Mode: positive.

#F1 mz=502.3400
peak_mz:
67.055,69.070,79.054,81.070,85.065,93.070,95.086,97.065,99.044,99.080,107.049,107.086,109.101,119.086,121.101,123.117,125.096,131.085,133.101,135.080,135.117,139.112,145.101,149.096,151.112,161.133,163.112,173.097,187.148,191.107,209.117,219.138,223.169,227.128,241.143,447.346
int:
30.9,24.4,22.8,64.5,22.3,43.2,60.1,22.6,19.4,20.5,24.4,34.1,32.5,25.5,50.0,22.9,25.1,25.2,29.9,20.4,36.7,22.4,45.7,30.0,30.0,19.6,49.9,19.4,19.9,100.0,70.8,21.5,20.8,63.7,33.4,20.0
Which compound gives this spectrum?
Fragment formulas: 209.117 C12H17O3+, 191.107 C12H15O2+. Ion C26H48NO8+, likely [M+NH4]+ of C26H44O8; structure open. It comes off at 278 s.
Ranked candidates for C26H44O8 [M+NH4]+: Pseudomonic acid C, CC(=CC(=O)OCCCCCCCCC(=O)O)CC1OCC(CC=CC(C)C(C)O)C(O)C1O, p=0.20; CC(=CC(=O)CCCCCCCCC(=O)O)CC1OCC(CC2OC2C(C)C(C)O)C(O)C1O, p=0.09; none of these, p=0.71

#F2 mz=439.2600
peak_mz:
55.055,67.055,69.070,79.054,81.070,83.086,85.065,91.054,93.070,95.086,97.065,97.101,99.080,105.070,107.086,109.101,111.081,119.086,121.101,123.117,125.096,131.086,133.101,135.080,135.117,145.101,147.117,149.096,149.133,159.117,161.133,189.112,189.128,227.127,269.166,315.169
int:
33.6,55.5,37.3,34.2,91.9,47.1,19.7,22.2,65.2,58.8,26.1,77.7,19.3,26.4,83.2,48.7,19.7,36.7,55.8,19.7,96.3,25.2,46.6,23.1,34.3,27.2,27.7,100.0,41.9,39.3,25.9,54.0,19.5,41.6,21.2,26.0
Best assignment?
Fragment formulas: 149.096 C10H13O+, 125.096 C8H13O+, 81.070 C6H9+. C26H40KO3+ fits the precursor and fragments; [M+K]+ of C26H40O3. Structure not assigned. It comes off at 266 s.

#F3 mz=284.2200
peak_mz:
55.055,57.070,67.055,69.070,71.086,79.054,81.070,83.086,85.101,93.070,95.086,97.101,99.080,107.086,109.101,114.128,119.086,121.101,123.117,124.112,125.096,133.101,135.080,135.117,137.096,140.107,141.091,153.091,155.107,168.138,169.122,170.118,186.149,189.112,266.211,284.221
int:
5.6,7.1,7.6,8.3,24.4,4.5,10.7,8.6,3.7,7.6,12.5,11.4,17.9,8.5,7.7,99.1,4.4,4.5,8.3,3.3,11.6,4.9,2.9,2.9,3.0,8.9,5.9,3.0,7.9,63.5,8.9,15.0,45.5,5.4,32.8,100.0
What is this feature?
Fragment formulas: 266.211 C16H28NO2+, 186.149 C10H20NO2+, 168.138 C10H18NO+, 114.128 C7H16N+. Composition C16H30NO3+; not identified further. It comes off at 287 s.

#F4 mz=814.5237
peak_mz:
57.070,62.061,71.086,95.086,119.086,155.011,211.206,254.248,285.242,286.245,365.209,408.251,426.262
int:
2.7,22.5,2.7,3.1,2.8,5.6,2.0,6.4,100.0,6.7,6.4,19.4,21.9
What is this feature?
No confident match or formula. It comes off at 289 s.

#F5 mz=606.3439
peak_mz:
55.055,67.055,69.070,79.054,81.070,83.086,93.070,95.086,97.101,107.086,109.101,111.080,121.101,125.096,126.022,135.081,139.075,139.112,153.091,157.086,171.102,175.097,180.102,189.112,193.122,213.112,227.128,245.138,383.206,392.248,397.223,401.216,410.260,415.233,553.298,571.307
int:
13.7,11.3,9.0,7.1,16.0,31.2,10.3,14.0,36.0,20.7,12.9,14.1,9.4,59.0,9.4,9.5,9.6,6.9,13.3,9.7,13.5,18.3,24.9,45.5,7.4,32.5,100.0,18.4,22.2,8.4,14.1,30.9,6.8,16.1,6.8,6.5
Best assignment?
Fragment formulas: 227.128 C12H19O4+, 189.112 C9H17O4+, 125.096 C8H13O+. Composition C29H52NO12+; not identified further. Likely class: Glycerolipids. It comes off at 284 s.

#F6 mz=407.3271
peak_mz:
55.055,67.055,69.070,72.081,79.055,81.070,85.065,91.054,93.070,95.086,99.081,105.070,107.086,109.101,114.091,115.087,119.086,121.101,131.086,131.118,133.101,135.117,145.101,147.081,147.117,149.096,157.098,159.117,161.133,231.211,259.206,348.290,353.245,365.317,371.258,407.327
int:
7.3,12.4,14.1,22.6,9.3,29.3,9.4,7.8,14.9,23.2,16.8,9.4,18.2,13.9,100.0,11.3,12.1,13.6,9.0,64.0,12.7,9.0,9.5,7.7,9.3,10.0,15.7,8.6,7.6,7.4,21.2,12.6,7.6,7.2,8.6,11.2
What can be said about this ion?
Fragments: 131.118 C6H15N2O+, 114.091 C6H12NO+, 95.086 C7H11+, 81.070 C6H9+. Composition C24H43N2O3+; not identified further. It comes off at 272 s.

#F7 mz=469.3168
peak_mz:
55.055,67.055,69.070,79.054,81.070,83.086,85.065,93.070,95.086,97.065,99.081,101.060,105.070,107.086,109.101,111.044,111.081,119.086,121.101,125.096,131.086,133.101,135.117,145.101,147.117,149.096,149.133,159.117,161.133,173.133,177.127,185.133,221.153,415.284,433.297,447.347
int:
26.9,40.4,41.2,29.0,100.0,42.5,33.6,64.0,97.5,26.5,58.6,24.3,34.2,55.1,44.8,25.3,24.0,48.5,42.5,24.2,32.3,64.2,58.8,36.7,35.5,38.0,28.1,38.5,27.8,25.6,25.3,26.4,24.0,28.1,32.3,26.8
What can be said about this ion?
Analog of Ecdysterone (CC(C)(O)CCC(O)C(C)(O)C1CCC2(O)C3=CC(=O)C4CC(O)C(O)CC4(C)C3CCC12C); mass difference -12.0000, -C. So [M+H]+ of C26H44O7. The formula is firmer than the structure. It comes off at 271 s.

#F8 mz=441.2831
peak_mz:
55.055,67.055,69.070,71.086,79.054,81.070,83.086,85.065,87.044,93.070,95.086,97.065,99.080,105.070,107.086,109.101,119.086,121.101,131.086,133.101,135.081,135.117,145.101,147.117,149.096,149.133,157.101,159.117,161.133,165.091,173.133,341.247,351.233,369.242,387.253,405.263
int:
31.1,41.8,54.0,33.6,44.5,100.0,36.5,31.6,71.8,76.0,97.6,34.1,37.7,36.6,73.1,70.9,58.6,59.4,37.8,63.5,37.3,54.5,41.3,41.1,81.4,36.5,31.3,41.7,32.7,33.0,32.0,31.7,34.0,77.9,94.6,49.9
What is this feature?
Composition C24H41O7+; not identified further. This ion alone may not settle the call. It comes off at 281 s.

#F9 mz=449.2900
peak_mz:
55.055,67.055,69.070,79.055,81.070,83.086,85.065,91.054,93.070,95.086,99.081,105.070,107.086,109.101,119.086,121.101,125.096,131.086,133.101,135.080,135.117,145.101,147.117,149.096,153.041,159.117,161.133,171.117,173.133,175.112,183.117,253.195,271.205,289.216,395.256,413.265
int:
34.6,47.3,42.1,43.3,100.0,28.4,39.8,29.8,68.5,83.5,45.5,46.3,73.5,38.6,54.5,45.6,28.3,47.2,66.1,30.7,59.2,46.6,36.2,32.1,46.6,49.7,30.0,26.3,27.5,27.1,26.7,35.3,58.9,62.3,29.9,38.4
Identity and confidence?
Fragments: 107.086 C8H11+, 95.086 C7H11+, 81.070 C6H9+. Composition C26H41O6+; not identified further. It comes off at 273 s.

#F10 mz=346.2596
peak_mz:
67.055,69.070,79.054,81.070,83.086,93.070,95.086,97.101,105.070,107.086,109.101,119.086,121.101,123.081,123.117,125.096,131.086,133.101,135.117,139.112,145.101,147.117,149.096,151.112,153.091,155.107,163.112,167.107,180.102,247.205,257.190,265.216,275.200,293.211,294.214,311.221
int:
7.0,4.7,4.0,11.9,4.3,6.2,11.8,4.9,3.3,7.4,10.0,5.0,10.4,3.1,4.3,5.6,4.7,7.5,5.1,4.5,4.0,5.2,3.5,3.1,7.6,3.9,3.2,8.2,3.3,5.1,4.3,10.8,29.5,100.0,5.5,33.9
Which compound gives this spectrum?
Fragment formulas: 311.221 C18H31O4+, 293.211 C18H29O3+, 275.200 C18H27O2+, 265.216 C17H29O2+, 95.086 C7H11+, 81.070 C6H9+. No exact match. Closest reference: alprostadil, CCCCCC(O)C=CC1C(O)CC(=O)C1CCCCCCC(=O)O ([M+NH4]+ 372.2744), shifted by -26.0157 (-C2H2). So [M+NH4]+ of C18H32O5. Treat the relationship as a lead only. It comes off at 274 s.

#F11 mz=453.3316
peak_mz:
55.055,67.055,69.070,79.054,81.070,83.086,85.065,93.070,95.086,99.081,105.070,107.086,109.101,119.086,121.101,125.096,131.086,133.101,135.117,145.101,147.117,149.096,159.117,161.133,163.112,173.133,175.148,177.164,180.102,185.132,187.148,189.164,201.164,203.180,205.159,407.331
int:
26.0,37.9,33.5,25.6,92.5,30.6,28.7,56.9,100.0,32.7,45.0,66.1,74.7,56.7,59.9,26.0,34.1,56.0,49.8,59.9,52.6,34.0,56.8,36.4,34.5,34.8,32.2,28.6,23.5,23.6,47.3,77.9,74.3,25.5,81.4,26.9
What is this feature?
Assigned ions: 205.159 C14H21O+, 189.164 C14H21+, 95.086 C7H11+, 81.070 C6H9+. Ion C28H46NaO3+; neutral C28H46O3, RDBE 6; structure open. It comes off at 270 s.

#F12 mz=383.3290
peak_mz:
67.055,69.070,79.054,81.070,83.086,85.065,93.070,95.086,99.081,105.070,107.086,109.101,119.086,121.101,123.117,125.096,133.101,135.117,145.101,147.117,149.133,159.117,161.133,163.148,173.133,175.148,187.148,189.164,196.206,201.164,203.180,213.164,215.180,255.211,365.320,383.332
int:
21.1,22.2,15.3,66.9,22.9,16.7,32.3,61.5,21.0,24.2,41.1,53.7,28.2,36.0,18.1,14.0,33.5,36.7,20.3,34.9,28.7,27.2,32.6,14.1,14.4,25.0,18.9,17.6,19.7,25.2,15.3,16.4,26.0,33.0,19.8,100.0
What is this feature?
Fragments: 109.101 C8H13+, 107.086 C8H11+, 95.086 C7H11+, 81.070 C6H9+. Composition C27H43O+; not identified further. Likely class: Steroids and steroid derivatives. It comes off at 262 s.

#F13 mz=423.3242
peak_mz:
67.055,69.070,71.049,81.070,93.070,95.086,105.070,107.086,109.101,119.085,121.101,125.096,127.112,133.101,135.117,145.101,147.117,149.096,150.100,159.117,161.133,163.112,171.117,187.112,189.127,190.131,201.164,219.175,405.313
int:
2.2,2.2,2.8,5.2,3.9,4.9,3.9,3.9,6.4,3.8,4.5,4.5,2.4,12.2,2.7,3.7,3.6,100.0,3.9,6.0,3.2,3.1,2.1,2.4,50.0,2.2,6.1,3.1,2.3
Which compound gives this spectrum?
Peaks explained: 201.164 C15H21+, 189.127 C13H17O+, 149.096 C10H13O+, 109.101 C8H13+. Composition C29H43O2+; not identified further. Likely class: Prenol lipids. It comes off at 287 s.

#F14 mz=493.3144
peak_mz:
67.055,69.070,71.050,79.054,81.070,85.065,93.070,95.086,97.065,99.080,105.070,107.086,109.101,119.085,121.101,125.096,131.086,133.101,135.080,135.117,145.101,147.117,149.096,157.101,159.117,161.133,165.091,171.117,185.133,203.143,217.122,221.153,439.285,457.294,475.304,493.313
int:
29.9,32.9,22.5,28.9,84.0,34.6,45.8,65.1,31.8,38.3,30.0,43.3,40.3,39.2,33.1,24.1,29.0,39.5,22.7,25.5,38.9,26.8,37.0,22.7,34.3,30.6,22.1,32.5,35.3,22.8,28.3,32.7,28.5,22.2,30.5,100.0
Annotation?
Main product ions: 95.086 C7H11+, 81.070 C6H9+. Best formula C28H44O7 as [M+H]+; not identified further. It comes off at 268 s.

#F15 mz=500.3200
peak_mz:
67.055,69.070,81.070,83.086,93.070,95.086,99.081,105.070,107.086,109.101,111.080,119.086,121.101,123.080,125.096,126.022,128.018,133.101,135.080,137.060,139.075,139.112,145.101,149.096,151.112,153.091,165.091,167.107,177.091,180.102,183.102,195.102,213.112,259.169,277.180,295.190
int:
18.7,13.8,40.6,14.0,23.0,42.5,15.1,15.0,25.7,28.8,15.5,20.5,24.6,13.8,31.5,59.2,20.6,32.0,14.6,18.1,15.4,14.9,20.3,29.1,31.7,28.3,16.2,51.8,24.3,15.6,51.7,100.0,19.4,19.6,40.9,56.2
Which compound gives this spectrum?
Assigned ions: 295.190 C17H27O4+, 195.102 C11H15O3+. Ion C26H46NO8+, likely [M+NH4]+ of C26H42O8; structure open. It comes off at 288 s.

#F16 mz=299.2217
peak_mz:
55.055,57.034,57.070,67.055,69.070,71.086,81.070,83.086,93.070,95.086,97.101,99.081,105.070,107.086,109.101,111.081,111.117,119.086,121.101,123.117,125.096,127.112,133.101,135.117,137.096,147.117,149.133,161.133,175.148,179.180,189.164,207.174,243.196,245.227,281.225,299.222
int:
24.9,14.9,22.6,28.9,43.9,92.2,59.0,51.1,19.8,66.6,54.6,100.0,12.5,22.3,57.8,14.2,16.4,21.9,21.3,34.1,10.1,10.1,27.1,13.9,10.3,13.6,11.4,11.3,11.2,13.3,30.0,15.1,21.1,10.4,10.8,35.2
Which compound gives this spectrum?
Main product ions: 99.081 C6H11O+, 71.086 C5H11+. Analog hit: MG 12:0 | [M+H-H2O]+ | delta +42.0106 | +C2H2O. Ion formula C17H31O4+. Treat the relationship as a lead only. It comes off at 276 s.

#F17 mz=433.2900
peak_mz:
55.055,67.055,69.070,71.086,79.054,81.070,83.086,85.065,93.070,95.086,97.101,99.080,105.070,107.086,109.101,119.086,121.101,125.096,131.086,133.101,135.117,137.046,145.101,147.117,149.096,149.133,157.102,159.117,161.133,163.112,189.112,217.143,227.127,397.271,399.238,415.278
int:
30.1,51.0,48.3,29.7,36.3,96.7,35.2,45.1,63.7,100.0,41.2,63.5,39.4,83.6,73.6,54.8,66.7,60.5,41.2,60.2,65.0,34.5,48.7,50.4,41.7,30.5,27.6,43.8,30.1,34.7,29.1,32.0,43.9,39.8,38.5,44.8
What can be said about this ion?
Fragment formulas: 107.086 C8H11+, 95.086 C7H11+, 81.070 C6H9+. Formula only (level 4): C24H42O5, [M+Na]+. It comes off at 284 s.

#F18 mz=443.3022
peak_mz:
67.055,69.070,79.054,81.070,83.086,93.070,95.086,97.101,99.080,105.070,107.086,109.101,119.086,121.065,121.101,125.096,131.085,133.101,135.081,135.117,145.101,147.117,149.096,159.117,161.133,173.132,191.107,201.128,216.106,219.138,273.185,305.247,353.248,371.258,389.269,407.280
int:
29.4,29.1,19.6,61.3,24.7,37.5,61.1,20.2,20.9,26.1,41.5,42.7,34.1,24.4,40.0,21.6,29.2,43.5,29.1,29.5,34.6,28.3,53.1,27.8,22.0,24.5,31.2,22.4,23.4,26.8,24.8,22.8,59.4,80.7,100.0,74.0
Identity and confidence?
Assigned ions: 407.280 C24H39O5+, 389.269 C24H37O4+, 371.258 C24H35O3+. Formula C24H42O7 ([M+H]+), rings plus double bonds: 4. No structure assigned. It comes off at 286 s.

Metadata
Organism: Homo sapiens
Instrument: Q Exactive
Preparation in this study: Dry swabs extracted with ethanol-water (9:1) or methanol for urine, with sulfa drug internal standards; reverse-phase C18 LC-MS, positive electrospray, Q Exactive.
Material: feces
Extract: ethanol-water (9:1)
Method: C18 positive ESI, Q Exactive
Clinical group: healthy
Study: Amerindians UrbanizationGradient
MassIVE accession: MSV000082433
